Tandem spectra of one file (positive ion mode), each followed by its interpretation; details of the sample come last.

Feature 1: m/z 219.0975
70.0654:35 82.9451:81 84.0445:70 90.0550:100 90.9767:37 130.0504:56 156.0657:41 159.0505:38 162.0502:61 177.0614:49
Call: C8H15N2O5+; most likely C8H14N2O5 as [M+H]+. No structure assigned. (p = 0.98). tR 0.3 min.
Peak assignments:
  70.0654 C4H8N+
  84.0445 C4H6NO+
  90.0550 C3H8NO2+
  130.0504 C5H8NO3+
  156.0657 C7H10NO3+
Ranked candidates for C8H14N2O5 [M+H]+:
  CC(NC(=O)CCC(N)C(=O)O)C(=O)O (0.10)
  other (0.90)

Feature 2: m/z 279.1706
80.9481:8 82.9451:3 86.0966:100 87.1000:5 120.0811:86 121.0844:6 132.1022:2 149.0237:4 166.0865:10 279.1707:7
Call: [M+H]+ of C15H22N2O3. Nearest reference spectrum H-Leu-Phe-OH, CC(C)CC(N)C(=O)NC(Cc1ccccc1)C(=O)O; the fit is partial, so an isomer is as likely. Ambiguous: H-Phe-Leu-OH (CC(C)CC(NC(=O)C(N)Cc1ccccc1)C(=O)O) fits too. tR 2.6 min.
Peak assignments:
  86.0966 C5H12N+
  120.0811 C8H10N+
  132.1022 C6H14NO2+
  149.0237 C8H5O3+
  166.0865 C9H12NO2+
  279.1707 C15H23N2O3+ precursor

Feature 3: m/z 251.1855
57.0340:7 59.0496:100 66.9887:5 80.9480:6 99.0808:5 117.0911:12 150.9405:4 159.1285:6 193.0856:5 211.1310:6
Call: C12H27O5+; most likely C12H26O5 as [M+H]+. No structure assigned. (p = 0.96). tR 2.7 min.
Peak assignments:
  57.0340 C3H5O+
  59.0496 C3H7O+
  99.0808 C6H11O+
  117.0911 C6H13O2+
Ranked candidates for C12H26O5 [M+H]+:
  Tetrapropylene glycol, CC(O)COC(C)COC(C)COC(C)CO (0.52)
  CC(O)COC(C)COCC(C)OCC(C)O (0.05)
  1-[2-[2-(2-hydroxypropoxy)propoxy]propoxy]propan-2-ol, CC(O)COCC(C)OCC(C)OCC(C)O (0.05)
  CC(O)COCC(C)OC(C)COCC(C)O (0.05)
  other (0.33)

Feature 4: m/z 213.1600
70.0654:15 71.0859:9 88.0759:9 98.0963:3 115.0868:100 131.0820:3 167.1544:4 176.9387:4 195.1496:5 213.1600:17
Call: Composition C11H21N2O2+; not identified further. Class: Carboxylic acids and derivatives. (p = 1.00). tR 2.8 min.
Peak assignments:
  70.0654 C4H8N+
  71.0859 C5H11+
  88.0759 C4H10NO+
  115.0868 C5H11N2O+
  167.1544 C10H19N2+
  195.1496 C11H19N2O+
  213.1600 C11H21N2O2+ precursor
